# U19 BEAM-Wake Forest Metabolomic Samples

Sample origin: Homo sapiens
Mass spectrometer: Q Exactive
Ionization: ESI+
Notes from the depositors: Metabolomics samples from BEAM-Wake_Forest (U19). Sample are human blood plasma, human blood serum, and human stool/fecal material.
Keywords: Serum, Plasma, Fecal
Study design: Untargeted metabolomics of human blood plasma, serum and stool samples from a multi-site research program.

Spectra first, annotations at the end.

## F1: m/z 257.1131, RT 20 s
Mz 257.113 I 100 id C11H17N2O5+ (precursor) / Mz 70.065 I 41 id C4H8N+
Mz 84.081 I 25 id C5H10N+ / Mz 141.066 I 24 id C6H9N2O2+
Mz 85.029 I 23 id C4H5O2+ / Mz 97.028 I 18 id C5H5O2+
Mz 240.086 I 15 id C11H14NO5+ (NH3 lost) / Mz 84.045 I 13 id C4H6NO+
Mz 213.124 I 12 id C10H17N2O3+ (CO2 lost) / Mz 111.044 I 11 id C6H7O2+
## F2: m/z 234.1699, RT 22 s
Mz 234.170 I 100 id C11H24NO4+ (precursor) / Mz 216.159 I 31 id C11H22NO3+ (H2O lost)
Mz 116.107 I 23 id C6H14NO+ / Mz 98.096 I 20 id C6H12N+
Mz 101.060 I 17 id C5H9O2+ / Mz 86.096 I 13 id C5H12N+
Mz 134.118 I 9 id C6H16NO2+ / Mz 55.055 I 8 id C4H7+
Mz 127.050 I 5 / Mz 217.163 I 4
## F3: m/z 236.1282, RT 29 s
Mz 101.060 I 100 id C5H9O2+ / Mz 81.034 I 89 id C5H5O+
Mz 220.097 I 74 id C12H14NO3+ (CH4 lost) / Mz 122.060 I 67 id C7H8NO+
Mz 192.066 I 58 id C10H10NO3+ (C3H8 lost) / Mz 222.113 I 56 id C12H16NO3+ (CH2 lost)
Mz 120.081 I 54 id C8H10N+ / Mz 138.092 I 51 id C8H12NO+ (C5H6O2 lost)
Mz 55.055 I 51 id C4H7+ / Mz 136.076 I 38 id C8H10NO+
## F4: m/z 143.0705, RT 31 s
Mz 97.065 I 100 id C6H9O+ (CH2O2 lost) / Mz 85.029 I 69 id C4H5O2+ (C3H6O lost)
Mz 125.060 I 56 id C7H9O2+ (H2O lost) / Mz 98.060 I 45
Mz 99.044 I 37 id C5H7O2+ (C2H4O lost) / Mz 84.045 I 29
Mz 57.034 I 25 id C3H5O+ (C4H6O2 lost) / Mz 84.960 I 24
Mz 110.060 I 23 / Mz 143.071 I 21 id C7H11O3+ (precursor)
## F5: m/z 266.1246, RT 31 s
Mz 150.078 I 100 id C6H8N5+ / Mz 166.086 I 54 id C9H12NO2+
Mz 120.081 I 39 id C8H10N+ / Mz 101.060 I 31 id C5H9O2+
Mz 176.016 I 27 / Mz 220.108 I 24
Mz 120.045 I 24 id C7H6NO+ / Mz 55.055 I 20 id C4H7+
Mz 168.066 I 16 id C8H10NO3+ (C3H6N4 lost) / Mz 238.016 I 15
## F6: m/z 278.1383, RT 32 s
Mz 278.138 I 100 id C15H20NO4+ (precursor) / Mz 101.060 I 12 id C5H9O2+
Mz 81.034 I 12 id C5H5O+ / Mz 142.086 I 11 id C7H12NO2+
Mz 188.092 I 10 id C8H14NO4+ (C7H6 lost) / Mz 143.070 I 9 id C7H11O3+
Mz 70.065 I 8 id C4H8N+ / Mz 260.128 I 8 id C15H18NO3+ (H2O lost)
Mz 234.112 I 7 id C13H16NO3+ (C2H4O lost) / Mz 201.091 I 7 id C13H13O2+ (C2H7NO2 lost)
## F7: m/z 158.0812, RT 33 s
Mz 100.076 I 100 id C5H10NO+ (C2H2O2 lost) / Mz 158.081 I 73 id C7H12NO3+ (precursor)
Mz 112.076 I 56 id C6H10NO+ (CH2O2 lost) / Mz 113.964 I 16
Mz 84.044 I 14 id C4H6NO+ (C3H6O2 lost) / Mz 98.060 I 14 id C5H8NO+ (C2H4O2 lost)
Mz 112.112 I 11 / Mz 140.071 I 9 id C7H10NO2+ (H2O lost)
Mz 106.992 I 7 / Mz 70.065 I 6 id C4H8N+ (C3H4O3 lost)
## F8: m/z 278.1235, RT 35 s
Mz 188.092 I 100 id C8H14NO4+ (C3H6O3 lost) / Mz 142.087 I 96 id C7H12NO2+
Mz 206.103 I 58 id C8H16NO5+ (C3H4O2 lost) / Mz 101.060 I 35 id C5H9O2+
Mz 170.081 I 29 id C8H12NO3+ / Mz 234.112 I 26
Mz 130.087 I 25 id C6H12NO2+ / Mz 116.071 I 23 id C5H10NO2+
Mz 262.107 I 18 / Mz 120.081 I 15 id C8H10N+
## F9: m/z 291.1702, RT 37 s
Mz 191.118 I 100 id C11H15N2O+ / Mz 291.170 I 75 id C16H23N2O3+ (precursor)
Mz 70.065 I 25 id C4H8N+ / Mz 268.891 I 20
Mz 58.066 I 17 id C3H8N+ / Mz 81.034 I 16 id C5H5O+
Mz 250.880 I 13 / Mz 192.122 I 13
Mz 86.096 I 12 id C5H12N+ / Mz 143.118 I 12 id C7H15N2O+
## F10: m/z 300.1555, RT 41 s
Mz 300.155 I 100 id C13H22N3O5+ (precursor) / Mz 282.145 I 16 id C13H20N3O4+ (H2O lost)
Mz 182.093 I 9 id C8H12N3O2+ / Mz 144.102 I 9 id C7H14NO2+
Mz 101.060 I 6 id C5H9O2+ / Mz 184.097 I 6 id C9H14NO3+
Mz 196.109 I 6 id C9H14N3O2+ / Mz 214.119 I 6 id C9H16N3O3+ (C4H6O2 lost)
Mz 89.060 I 5 id C4H9O2+ / Mz 82.065 I 5 id C5H8N+
## F11: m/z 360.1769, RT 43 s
Mz 360.177 I 100 id C15H26N3O7+ (precursor) / Mz 86.097 I 46 id C5H12N+
Mz 116.071 I 39 id C5H10NO2+ / Mz 185.165 I 32 id C10H21N2O+
Mz 72.081 I 31 id C4H10N+ / Mz 84.081 I 18 id C5H10N+
Mz 129.102 I 14 id C6H13N2O+ / Mz 328.151 I 13 id C14H22N3O6+ (CH4O lost)
Mz 98.060 I 13 id C5H8NO+ / Mz 342.166 I 12 id C15H24N3O6+ (H2O lost)
## F12: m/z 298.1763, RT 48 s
Mz 280.166 I 100 id C14H22N3O3+ (H2O lost) / Mz 298.177 I 51 id C14H24N3O4+ (precursor)
Mz 125.071 I 43 id C6H9N2O+ / Mz 81.045 I 35 id C4H5N2+
Mz 124.087 I 31 id C6H10N3+ / Mz 142.098 I 31 id C6H12N3O+
Mz 107.060 I 26 id C6H7N2+ / Mz 280.118 I 19
Mz 234.112 I 19 id C13H16NO3+ (CH8N2O lost) / Mz 281.169 I 18
## F13: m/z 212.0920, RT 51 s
Mz 138.092 I 100 id C8H12NO+ (C2H2O3 lost) / Mz 184.097 I 75 id C9H14NO3+ (CO lost)
Mz 166.086 I 58 id C9H12NO2+ (CH2O2 lost) / Mz 100.076 I 19 id C5H10NO+
Mz 212.092 I 19 id C10H14NO4+ (precursor) / Mz 139.095 I 10
Mz 167.070 I 9 id C9H11O3+ (CH3NO lost) / Mz 149.060 I 8 id C9H9O2+ (CH5NO2 lost)
Mz 185.100 I 8 / Mz 194.082 I 7 id C10H12NO3+ (H2O lost)
## F14: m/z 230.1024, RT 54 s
Mz 72.081 I 100 id C4H10N+ / Mz 86.096 I 80 id C5H12N+
Mz 184.097 I 40 id C9H14NO3+ (CH2O2 lost) / Mz 184.134 I 37
Mz 138.092 I 22 id C8H12NO+ (C2H4O4 lost) / Mz 166.086 I 17 id C9H12NO2+ (CH2O2 + H2O lost)
Mz 212.092 I 15 id C10H14NO4+ (H2O lost) / Mz 166.123 I 14
Mz 132.102 I 7 id C6H14NO2+ (C4H2O3 lost) / Mz 116.071 I 6 id C5H10NO2+
## F15: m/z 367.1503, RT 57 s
Mz 229.097 I 100 id C13H13N2O2+ / Mz 188.071 I 83 id C11H10NO2+
Mz 349.140 I 50 id C17H21N2O6+ (H2O lost) / Mz 332.113 I 48 id C17H18NO6+ (H2O + NH3 lost)
Mz 156.081 I 36 id C11H10N+ / Mz 130.066 I 27 id C9H8N+
Mz 146.060 I 27 id C9H8NO+ / Mz 144.081 I 26 id C10H10N+
Mz 276.123 I 22 id C15H18NO4+ (C2H5NO3 lost) / Mz 258.113 I 22 id C15H16NO3+
## F16: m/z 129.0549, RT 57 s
Mz 55.055 I 100 id C4H7+ (C2H2O3 lost) / Mz 83.049 I 40 id C5H7O+ (CH2O2 lost)
Mz 101.060 I 36 id C5H9O2+ (CO lost) / Mz 59.050 I 20 id C3H7O+ (C3H2O2 lost)
Mz 111.044 I 11 id C6H7O2+ (H2O lost) / Mz 56.058 I 5
Mz 84.044 I 4 / Mz 87.004 I 4
Mz 113.964 I 3 / Mz 129.055 I 3 id C6H9O3+ (precursor)
## F17: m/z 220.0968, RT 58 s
Mz 220.097 I 100 id C12H14NO3+ (precursor) / Mz 120.081 I 33 id C8H10N+
Mz 137.046 I 20 / Mz 100.076 I 13 id C5H10NO+
Mz 101.060 I 12 id C5H9O2+ / Mz 55.055 I 10 id C4H7+
Mz 176.071 I 6 id C10H10NO2+ (C2H4O lost) / Mz 185.081 I 6
Mz 139.076 I 6 id C8H11O2+ (C4H3NO lost) / Mz 83.049 I 5 id C5H7O+
## F18: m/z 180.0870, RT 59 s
Mz 85.029 I 100 id C4H5O2+ (C2H9NO3 lost) / Mz 111.968 I 94
Mz 136.076 I 52 / Mz 127.039 I 48 id C6H7O3+ (2 H2O + NH3 lost)
Mz 80.050 I 32 / Mz 145.050 I 30 id C6H9O4+ (H2O + NH3 lost)
Mz 164.071 I 25 / Mz 69.034 I 24 id C4H5O+
Mz 97.028 I 24 id C5H5O2+ (CH9NO3 lost) / Mz 139.964 I 21
## F19: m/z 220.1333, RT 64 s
Mz 220.133 I 100 id C13H18NO2+ (precursor) / Mz 120.081 I 67 id C8H10N+
Mz 137.046 I 39 / Mz 101.060 I 24 id C5H9O2+
Mz 55.055 I 14 id C4H7+ / Mz 176.071 I 7 id C10H10NO2+ (C3H8 lost)
Mz 175.087 I 7 / Mz 121.084 I 6
Mz 83.049 I 6 id C5H7O+ / Mz 100.076 I 6 id C5H10NO+
## F20: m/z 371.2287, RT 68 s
Mz 187.108 I 100 id C8H15N2O3+ / Mz 70.065 I 51 id C4H8N+
Mz 157.134 I 15 id C8H17N2O+ / Mz 86.097 I 11 id C5H12N+
Mz 188.112 I 9 / Mz 71.069 I 2
Mz 185.129 I 2

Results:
F1 (257.1131): Likely formula C11H16N2O5 ([M+H]+, ion C11H17N2O5+).
Chance of each structure for C11H16N2O5 [M+H]+: O=C(O)C1CCCN1C(=O)C1CCCN1C(=O)O (41%); other (59%)
F2 (234.1699): Likely formula C11H23NO4 ([M+H]+, ion C11H24NO4+). Confidence 0.95.
Chance of each structure for C11H23NO4 [M+H]+: CC(O)CN(CCCCC(=O)O)CC(C)O (in silico) (11%); other (89%)
F3 (236.1282): The ion is C13H18NO3+. Confidence 0.99.
F4 (143.0705): The ion is C7H11O3+.
Chance of each structure for C7H10O3 [M+H]+: 5-(2-oxopropyl)oxolan-2-one, CC(=O)CC1CCC(=O)O1 (11%); other (89%)
F5 (266.1246): Likely formula C11H15N5O3 ([M+H]+, ion C11H16N5O3+).
Chance of each structure for C11H15N5O3 [M+H]+: N6-Methyl-deoxyadenosine, CNc1ncnc2c1ncn2C1CC(O)C(CO)O1 (14%); other (86%)
F6 (278.1383): Likely formula C15H19NO4 ([M+H]+, ion C15H20NO4+). Confidence 0.76.
F7 (158.0812): Likely formula C7H11NO3 ([M+H]+, ion C7H12NO3+).
Chance of each structure for C7H11NO3 [M+H]+: 1-ethyl-5-oxopyrrolidine-2-carboxylic acid, CCN1C(=O)CCC1C(=O)O (16%); N-acetylproline, CC(=O)N1CCCC1C(=O)O (3%); other (81%)
F8 (278.1235): Likely formula C11H19NO7 ([M+H]+, ion C11H20NO7+). Confidence 0.94.
F9 (291.1702): The ion is C16H23N2O3+. Confidence 0.97.
F10 (300.1555): Tentative composition C13H22N3O5+. Confidence 0.75.
F11 (360.1769): Tentative composition C15H26N3O7+.
F12 (298.1763): Likely formula C14H23N3O4 ([M+H]+, ion C14H24N3O4+). Confidence 0.89.
Chance of each structure for C14H23N3O4 [M+H]+: O=C(O)CCCCCCC(=O)NC(CO)Cc1cnc[nH]1 (in silico) (20%); other (80%)
F13 (212.0920): The ion is C10H14NO4+. Confidence 1.00.
F14 (230.1024): The ion is C10H16NO5+. Class: Carboxylic acids and derivatives. Confidence 1.00.
F15 (367.1503): Likely formula C17H22N2O7 ([M+H]+, ion C17H23N2O7+).
Chance of each structure for C17H22N2O7 [M+H]+: 1-beta-D-Glucopyranosyl-L-tryptophan, NC(Cc1cn(C2OC(CO)C(O)C(O)C2O)c2ccccc12)C(=O)O (9%); Tryptophan 2-C-mannoside, NC(Cc1c(C2OC(CO)C(O)C(O)C2O)[nH]c2ccccc12)C(=O)O (6%); other (85%)
F16 (129.0549): Likely formula C6H8O3 ([M+H]+, ion C6H9O3+). Confidence 0.81.
Chance of each structure for C6H8O3 [M+H]+: Oxepane-2,7-dione, O=C1CCCCC(=O)O1 (14%); other (86%)
F17 (220.0968): The ion is C12H14NO3+.
F18 (180.0870): The ion is C6H14NO5+. Confidence 0.96.
F19 (220.1333): The ion is C13H18NO2+.
F20 (371.2287): Likely formula C17H30N4O5 ([M+H]+, ion C17H31N4O5+).
